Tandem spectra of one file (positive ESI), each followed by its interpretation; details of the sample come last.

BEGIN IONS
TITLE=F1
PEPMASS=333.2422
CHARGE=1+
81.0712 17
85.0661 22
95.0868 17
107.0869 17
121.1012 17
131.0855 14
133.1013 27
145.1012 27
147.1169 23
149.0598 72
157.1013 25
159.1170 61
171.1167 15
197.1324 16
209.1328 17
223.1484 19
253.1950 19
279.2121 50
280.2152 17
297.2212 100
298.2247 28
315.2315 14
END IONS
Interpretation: Composition C21H33O3+; not identified further. Class: Steroids and steroid derivatives. It comes off at 155 s.
Peak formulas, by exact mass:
- 315.2315 = C21H31O2+
- 297.2212 = C21H29O+
- 279.2121 = C21H27+
- 253.1950 = C19H25+
- 171.1167 = C13H15+
- 159.1170 = C12H15+
- 157.1013 = C12H13+
- 149.0598 = C9H9O2+
- 147.1169 = C11H15+
- 145.1012 = C11H13+
- 133.1013 = C10H13+
- 131.0855 = C10H11+
- 121.1012 = C9H13+

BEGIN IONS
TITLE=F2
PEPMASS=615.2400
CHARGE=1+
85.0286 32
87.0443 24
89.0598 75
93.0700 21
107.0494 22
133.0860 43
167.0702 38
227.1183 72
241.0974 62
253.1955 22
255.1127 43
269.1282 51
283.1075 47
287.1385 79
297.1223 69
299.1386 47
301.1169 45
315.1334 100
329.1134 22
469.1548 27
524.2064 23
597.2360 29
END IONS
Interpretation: Ion C33H35N4O8+, likely [M+H]+ of C33H34N4O8; structure open. It comes off at 157 s.
Peak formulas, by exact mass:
- 597.2360 = C33H33N4O7+
- 469.1548 = C31H21N2O3+
- 329.1134 = C17H17N2O5+
- 315.1334 = C17H19N2O4+
- 301.1169 = C16H17N2O4+
- 299.1386 = C17H19N2O3+
- 297.1223 = C17H17N2O3+
- 287.1385 = C16H19N2O3+
- 283.1075 = C16H15N2O3+
- 269.1282 = C16H17N2O2+
- 255.1127 = C15H15N2O2+
- 253.1955 = C19H25+
- 241.0974 = C14H13N2O2+
- 227.1183 = C14H15N2O+
- 167.0702 = C9H11O3+
- 107.0494 = C7H7O+
- 93.0700 = C7H9+
- 87.0443 = C4H7O2+
- 85.0286 = C4H5O2+

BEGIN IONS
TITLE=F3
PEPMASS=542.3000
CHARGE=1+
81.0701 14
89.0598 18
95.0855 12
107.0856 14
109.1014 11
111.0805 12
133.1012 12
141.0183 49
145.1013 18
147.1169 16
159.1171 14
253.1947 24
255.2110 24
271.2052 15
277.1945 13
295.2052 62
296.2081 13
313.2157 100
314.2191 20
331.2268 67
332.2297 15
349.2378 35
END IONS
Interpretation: Ion C27H44NO10+, likely [M+NH4]+ of C27H40O10; structure open. Class: Steroids and steroid derivatives. It comes off at 158 s.
Possible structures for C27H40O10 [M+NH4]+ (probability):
- CC12CC(=O)C3C(CCC4CC(O)CCC43C)C1CCC2C(=O)COC1OC(C(=O)O)C(O)C(O)C1O: 0.25
- CC12CC(=O)C3C(CCC4CC(OC5OC(C(=O)O)C(O)C(O)C5O)CCC43C)C1CCC2C(=O)CO: 0.15
- not listed: 0.60
Peak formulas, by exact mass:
- 349.2378 = C21H33O4+
- 331.2268 = C21H31O3+
- 313.2157 = C21H29O2+
- 295.2052 = C21H27O+
- 277.1945 = C21H25+
- 271.2052 = C19H27O+
- 255.2110 = C19H27+
- 253.1947 = C19H25+
- 159.1171 = C12H15+
- 147.1169 = C11H15+
- 145.1013 = C11H13+
- 141.0183 = C6H5O4+
- 133.1012 = C10H13+
- 111.0805 = C7H11O+
- 109.1014 = C8H13+
- 107.0856 = C8H11+
- 95.0855 = C7H11+
- 89.0598 = C4H9O2+
- 81.0701 = C6H9+

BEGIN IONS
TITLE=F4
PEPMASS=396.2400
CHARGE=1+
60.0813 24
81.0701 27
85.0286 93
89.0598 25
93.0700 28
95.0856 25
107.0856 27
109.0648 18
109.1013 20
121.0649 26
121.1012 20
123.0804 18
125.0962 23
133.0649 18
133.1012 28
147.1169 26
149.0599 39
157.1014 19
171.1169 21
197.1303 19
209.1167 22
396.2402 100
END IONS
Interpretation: [M+H]+ of CAR 14:4;O2, C21H33NO6 (rule-based lipid annotation). The places of the oxygens and of any double bond are not determined. It comes off at 158 s.
Peak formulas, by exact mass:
- 396.2402 = precursor
- 209.1167 = C12H17O3+
- 171.1169 = C13H15+
- 157.1014 = C12H13+
- 149.0599 = C9H9O2+
- 147.1169 = C11H15+
- 133.1012 = C10H13+
- 133.0649 = C9H9O+
- 125.0962 = C8H13O+
- 123.0804 = C8H11O+
- 121.1012 = C9H13+
- 121.0649 = C8H9O+
- 109.1013 = C8H13+
- 109.0648 = C7H9O+
- 107.0856 = C8H11+
- 95.0856 = C7H11+
- 93.0700 = C7H9+
- 85.0286 = C4H5O2+
- 81.0701 = C6H9+
- 60.0813 = C3H10N+

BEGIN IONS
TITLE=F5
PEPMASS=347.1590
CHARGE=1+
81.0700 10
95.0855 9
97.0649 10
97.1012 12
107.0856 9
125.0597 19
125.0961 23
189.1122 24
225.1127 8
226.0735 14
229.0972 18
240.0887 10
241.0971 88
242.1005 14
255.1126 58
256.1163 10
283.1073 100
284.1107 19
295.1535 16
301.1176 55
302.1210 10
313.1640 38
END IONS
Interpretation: Ion C18H23N2O5+, likely [M+H]+ of C18H22N2O5; structure open. It comes off at 159 s.
Peak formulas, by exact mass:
- 301.1176 = C16H17N2O4+
- 283.1073 = C16H15N2O3+
- 255.1126 = C15H15N2O2+
- 241.0971 = C14H13N2O2+
- 229.0972 = C13H13N2O2+
- 226.0735 = C13H10N2O2+•
- 225.1127 = C12H17O4+
- 189.1122 = C9H17O4+
- 125.0961 = C8H13O+
- 125.0597 = C7H9O2+
- 107.0856 = C8H11+
- 97.1012 = C7H13+
- 97.0649 = C6H9O+
- 95.0855 = C7H11+
- 81.0700 = C6H9+

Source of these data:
Organism: Homo sapiens
MS platform: Q Exactive
This injection: extract: ethanol-water (9:1); time: day 14; material: feces; method: C18 reverse phase, positive ESI, Q Exactive
MassIVE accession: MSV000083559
